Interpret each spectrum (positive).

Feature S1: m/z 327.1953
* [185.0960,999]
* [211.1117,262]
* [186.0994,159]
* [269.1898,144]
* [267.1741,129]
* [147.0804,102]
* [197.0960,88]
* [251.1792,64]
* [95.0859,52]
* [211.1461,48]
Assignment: Ion formula C21H27O3+; adduct and structure open. Confidence 1.00. RT 9.6 min.
Annotated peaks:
- 95.0859 C7H11+
- 147.0804 C10H11O+ (C11H16O2 lost)
- 185.0960 C13H13O+ (C8H14O2 lost)
- 197.0960 C14H13O+ (C7H14O2 lost)
- 211.1117 C15H15O+ (C6H12O2 lost)
- 251.1792 C19H23+ (C2H4O3 lost)
- 267.1741 C19H23O+ (C2H4O2 lost)
- 269.1898 C19H25O+ (C2H2O2 lost)

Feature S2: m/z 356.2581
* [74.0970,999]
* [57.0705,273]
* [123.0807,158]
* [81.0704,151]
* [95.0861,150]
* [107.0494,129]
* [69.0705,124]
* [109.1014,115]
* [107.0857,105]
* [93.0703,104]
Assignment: Ion formula C23H34NO2+; adduct and structure open. Confidence 0.97. RT 9.4 min.
Annotated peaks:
- 57.0705 C4H9+
- 69.0705 C5H9+
- 74.0970 C4H12N+
- 81.0704 C6H9+
- 93.0703 C7H9+
- 95.0861 C7H11+
- 107.0494 C7H7O+
- 107.0857 C8H11+
- 109.1014 C8H13+
- 123.0807 C8H11O+

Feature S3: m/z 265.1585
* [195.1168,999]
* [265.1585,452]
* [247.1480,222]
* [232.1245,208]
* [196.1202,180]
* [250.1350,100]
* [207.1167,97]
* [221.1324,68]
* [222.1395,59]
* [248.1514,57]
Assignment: Ion formula C19H21O+; adduct and structure open. Confidence 0.99. RT 9.4 min.
Annotated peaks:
- 195.1168 C15H15+ (C4H6O lost)
- 207.1167 C16H15+ (C3H6O lost)
- 221.1324 C17H17+ (C2H4O lost)
- 232.1245 C18H16+•
- 247.1480 C19H19+ (H2O lost)
- 265.1585 C19H21O+ precursor

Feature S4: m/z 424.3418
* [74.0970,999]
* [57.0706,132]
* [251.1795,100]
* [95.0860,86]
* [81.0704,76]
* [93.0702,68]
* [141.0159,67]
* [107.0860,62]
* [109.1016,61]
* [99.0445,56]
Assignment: Ion formula C25H46NO4+; adduct and structure open. Confidence 0.99. RT 9.3 min.
Annotated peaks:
- 57.0706 C4H9+
- 81.0704 C6H9+
- 93.0702 C7H9+
- 95.0860 C7H11+
- 99.0445 C5H7O2+
- 107.0860 C8H11+
- 109.1016 C8H13+

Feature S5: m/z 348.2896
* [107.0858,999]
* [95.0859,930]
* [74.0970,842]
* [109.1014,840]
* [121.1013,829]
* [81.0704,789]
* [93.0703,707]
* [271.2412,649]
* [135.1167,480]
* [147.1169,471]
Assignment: Ion formula C22H38NO2+; adduct and structure open. Confidence 0.96. RT 9.3 min.
Annotated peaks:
- 74.0970 C4H12N+
- 81.0704 C6H9+
- 93.0703 C7H9+
- 95.0859 C7H11+
- 107.0858 C8H11+
- 109.1014 C8H13+
- 135.1167 C10H15+

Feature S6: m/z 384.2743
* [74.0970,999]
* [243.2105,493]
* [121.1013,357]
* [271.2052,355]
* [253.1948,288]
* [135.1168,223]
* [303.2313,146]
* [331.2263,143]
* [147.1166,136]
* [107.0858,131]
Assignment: Ion formula C21H38NO5+; adduct and structure open. Likely class: Prenol lipids. Confidence 1.00. RT 9.2 min.
Annotated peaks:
- 107.0858 C8H11+
- 135.1168 C10H15+
- 243.2105 C18H27+ (C3H11NO5 lost)
- 253.1948 C19H25+ (C2H13NO5 lost)
- 271.2052 C19H27O+ (C2H11NO4 lost)
- 331.2263 C21H31O3+ (2 H2O + NH3 lost)

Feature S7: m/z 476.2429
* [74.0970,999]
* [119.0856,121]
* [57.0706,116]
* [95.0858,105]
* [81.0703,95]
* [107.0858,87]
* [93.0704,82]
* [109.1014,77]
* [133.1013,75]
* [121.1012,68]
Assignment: The ion is best explained as C29H34NO5+. RT 9.3 min.
Annotated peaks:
- 57.0706 C4H9+
- 74.0970 C4H12N+
- 81.0703 C6H9+
- 93.0704 C7H9+
- 95.0858 C7H11+
- 107.0858 C8H11+
- 109.1014 C8H13+
- 119.0856 C9H11+

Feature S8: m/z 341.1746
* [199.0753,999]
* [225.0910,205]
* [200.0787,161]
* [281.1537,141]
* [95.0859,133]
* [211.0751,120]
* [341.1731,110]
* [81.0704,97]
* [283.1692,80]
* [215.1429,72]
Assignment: Ion formula C21H25O4+; adduct and structure open. Confidence 0.97. RT 9.4 min.
Annotated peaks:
- 81.0704 C6H9+
- 95.0859 C7H11+
- 199.0753 C13H11O2+ (C8H14O2 lost)
- 211.0751 C14H11O2+ (C7H14O2 lost)
- 215.1429 C15H19O+ (C6H6O3 lost)
- 225.0910 C15H13O2+ (C6H12O2 lost)
- 281.1537 C19H21O2+ (C2H4O2 lost)
- 283.1692 C19H23O2+ (C2H2O2 lost)
- 341.1731 C21H25O4+ precursor

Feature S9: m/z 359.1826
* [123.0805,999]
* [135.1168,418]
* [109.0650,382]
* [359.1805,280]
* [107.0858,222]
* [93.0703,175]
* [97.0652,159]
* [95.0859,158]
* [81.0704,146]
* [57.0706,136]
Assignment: Ion formula C19H28NaO5+; adduct and structure open. This ion alone may not settle the call. Confidence 0.92. RT 9.4 min.
Annotated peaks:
- 57.0706 C4H9+
- 81.0704 C6H9+
- 93.0703 C7H9+
- 95.0859 C7H11+
- 97.0652 C6H9O+
- 107.0858 C8H11+
- 109.0650 C7H9O+
- 123.0805 C8H11O+
- 135.1168 C10H15+
- 359.1805 C19H28NaO5+ precursor

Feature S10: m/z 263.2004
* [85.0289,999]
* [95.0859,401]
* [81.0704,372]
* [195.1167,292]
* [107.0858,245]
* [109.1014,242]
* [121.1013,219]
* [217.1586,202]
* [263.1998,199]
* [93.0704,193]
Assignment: Ion formula C17H27O2+; adduct and structure open. Confidence 0.99. RT 9.4 min.
Annotated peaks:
- 81.0704 C6H9+ (C11H18O2 lost)
- 85.0289 C4H5O2+ (C13H22 lost)
- 93.0704 C7H9+ (C10H18O2 lost)
- 95.0859 C7H11+ (C10H16O2 lost)
- 107.0858 C8H11+ (C9H16O2 lost)
- 109.1014 C8H13+ (C9H14O2 lost)
- 217.1586 C15H21O+ (C2H6O lost)
- 263.1998 C17H27O2+ precursor

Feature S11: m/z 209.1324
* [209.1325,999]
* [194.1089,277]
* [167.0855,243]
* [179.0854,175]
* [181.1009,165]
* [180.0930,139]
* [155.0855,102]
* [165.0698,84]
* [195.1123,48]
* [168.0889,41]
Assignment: Ion formula C16H17+; adduct and structure open. Confidence 0.99. RT 9.3 min.
Annotated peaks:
- 155.0855 C12H11+ (C4H6 lost)
- 165.0698 C13H9+ (C3H8 lost)
- 167.0855 C13H11+ (C3H6 lost)
- 179.0854 C14H11+ (C2H6 lost)
- 180.0930 C14H12+•
- 181.1009 C14H13+ (C2H4 lost)
- 194.1089 C15H14+•
- 209.1325 C16H17+ precursor

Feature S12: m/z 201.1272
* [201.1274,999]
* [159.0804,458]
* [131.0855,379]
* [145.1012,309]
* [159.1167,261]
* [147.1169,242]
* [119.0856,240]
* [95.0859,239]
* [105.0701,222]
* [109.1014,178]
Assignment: Ion formula C14H17O+; adduct and structure open. Confidence 0.97. RT 9.3 min.
Annotated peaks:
- 95.0859 C7H11+ (C7H6O lost)
- 105.0701 C8H9+ (C6H8O lost)
- 109.1014 C8H13+ (C6H4O lost)
- 119.0856 C9H11+ (C5H6O lost)
- 159.0804 C11H11O+ (C3H6 lost)
- 201.1274 C14H17O+ precursor

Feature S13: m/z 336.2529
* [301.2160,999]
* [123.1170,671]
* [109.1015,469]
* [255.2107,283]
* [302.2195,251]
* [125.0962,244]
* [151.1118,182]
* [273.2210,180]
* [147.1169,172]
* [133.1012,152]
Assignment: Level 3: related to the [M+NH4]+ ion of 6-acetyloxy-7-ethenyl-1,4a,7-trimethyl-3,4,4b,5,6,8,10,10a-octahydro-2H-phenanthrene-1-carboxylic acid, C=CC1(C)CC2=CCC3C(C)(C(=O)O)CCCC3(C)C2CC1OC(C)=O, with -C2H2O (-42.0106 Da). Ion C20H34NO3+, neutral C20H30O3. Treat the relationship as a lead only. RT 9.3 min.
Annotated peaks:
- 109.1015 C8H13+
- 123.1170 C9H15+
- 125.0962 C8H13O+
- 151.1118 C10H15O+ (C10H19NO2 lost)
- 255.2107 C19H27+ (CH7NO3 lost)
- 301.2160 C20H29O2+ (H2O + NH3 lost)

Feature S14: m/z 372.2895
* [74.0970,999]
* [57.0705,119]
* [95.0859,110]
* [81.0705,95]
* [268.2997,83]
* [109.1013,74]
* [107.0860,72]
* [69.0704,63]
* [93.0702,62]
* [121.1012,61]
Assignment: Ion formula C24H38NO2+; adduct and structure open. Confidence 0.98. RT 9.3 min.
Annotated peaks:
- 57.0705 C4H9+
- 69.0704 C5H9+
- 74.0970 C4H12N+
- 81.0705 C6H9+
- 93.0702 C7H9+
- 95.0859 C7H11+
- 107.0860 C8H11+
- 109.1013 C8H13+

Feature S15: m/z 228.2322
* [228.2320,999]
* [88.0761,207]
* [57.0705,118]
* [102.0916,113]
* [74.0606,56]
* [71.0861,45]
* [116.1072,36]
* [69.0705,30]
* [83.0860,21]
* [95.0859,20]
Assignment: Tetradecanamide, CCCCCCCCCCCCCC(N)=O or a close isomer (C14H29NO, [M+H]+). Likely class: Fatty Acyls. Confidence 0.91. RT 9.5 min.
Annotated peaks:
- 57.0705 C4H9+ (C10H21NO lost)
- 69.0705 C5H9+ (C9H21NO lost)
- 71.0861 C5H11+ (C9H19NO lost)
- 74.0606 C3H8NO+ (C11H22 lost)
- 83.0860 C6H11+ (C8H19NO lost)
- 88.0761 C4H10NO+ (C10H20 lost)
- 95.0859 C7H11+ (C7H19NO lost)
- 102.0916 C5H12NO+ (C9H18 lost)
- 116.1072 C6H14NO+ (C8H16 lost)
- 228.2320 C14H30NO+ precursor
Candidates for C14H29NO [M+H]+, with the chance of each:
- 0.91 Tetradecanamide, CCCCCCCCCCCCCC(N)=O
- 0.09 something else

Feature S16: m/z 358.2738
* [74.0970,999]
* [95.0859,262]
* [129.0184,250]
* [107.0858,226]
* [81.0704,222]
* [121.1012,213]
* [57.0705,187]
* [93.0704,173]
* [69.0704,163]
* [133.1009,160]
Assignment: Ion formula C23H36NO2+; adduct and structure open. Confidence 0.97. RT 9.5 min.
Annotated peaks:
- 57.0705 C4H9+
- 69.0704 C5H9+
- 74.0970 C4H12N+
- 81.0704 C6H9+
- 93.0704 C7H9+
- 95.0859 C7H11+
- 107.0858 C8H11+

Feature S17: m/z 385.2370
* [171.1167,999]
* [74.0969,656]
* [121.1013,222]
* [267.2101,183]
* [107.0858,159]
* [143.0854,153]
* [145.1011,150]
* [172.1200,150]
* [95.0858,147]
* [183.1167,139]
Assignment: Ion formula C24H33O4+; adduct and structure open. Likely class: Prenol lipids. Confidence 0.99. RT 9.3 min.
Annotated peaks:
- 95.0858 C7H11+
- 107.0858 C8H11+
- 143.0854 C11H11+
- 171.1167 C13H15+
- 183.1167 C14H15+

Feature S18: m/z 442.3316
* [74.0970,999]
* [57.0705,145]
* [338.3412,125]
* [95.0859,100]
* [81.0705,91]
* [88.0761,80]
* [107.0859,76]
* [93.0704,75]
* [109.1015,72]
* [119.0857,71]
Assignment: Ion formula C28H44NO3+; adduct and structure open. Confidence 0.96. RT 9.4 min.
Annotated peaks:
- 57.0705 C4H9+
- 81.0705 C6H9+
- 93.0704 C7H9+
- 95.0859 C7H11+
- 107.0859 C8H11+
- 109.1015 C8H13+
- 119.0857 C9H11+

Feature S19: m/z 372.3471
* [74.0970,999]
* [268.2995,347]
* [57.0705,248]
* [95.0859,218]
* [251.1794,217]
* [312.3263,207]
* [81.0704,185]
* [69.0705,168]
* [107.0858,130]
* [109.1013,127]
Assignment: Ion formula C22H46NO3+; adduct and structure open. Confidence 1.00. RT 9.2 min.
Annotated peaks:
- 57.0705 C4H9+
- 69.0705 C5H9+
- 74.0970 C4H12N+
- 81.0704 C6H9+
- 95.0859 C7H11+
- 107.0858 C8H11+
- 109.1013 C8H13+
- 268.2995 C18H38N+ (C4H8O3 lost)
- 312.3263 C20H42NO+ (C2H4O2 lost)

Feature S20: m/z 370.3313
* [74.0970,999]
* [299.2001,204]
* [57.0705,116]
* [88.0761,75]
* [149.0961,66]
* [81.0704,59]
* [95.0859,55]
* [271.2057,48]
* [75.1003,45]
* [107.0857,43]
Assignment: Ion formula C22H44NO3+; adduct and structure open. Confidence 1.00. RT 9.5 min.
Annotated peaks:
- 57.0705 C4H9+
- 81.0704 C6H9+
- 95.0859 C7H11+
- 107.0857 C8H11+
- 149.0961 C10H13O+

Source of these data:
Source given for the study: environmental samples
Instrument: Q Exactive HF
Preparation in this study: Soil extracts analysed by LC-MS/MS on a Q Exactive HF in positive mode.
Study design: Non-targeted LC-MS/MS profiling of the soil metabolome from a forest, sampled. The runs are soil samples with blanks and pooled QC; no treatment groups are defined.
Setting: forest
Material: forest soil
Method: positive mode LC-MS/MS, Q Exactive HF
Title: Tuebingen Forest Soil Meta-Metabolome
Repository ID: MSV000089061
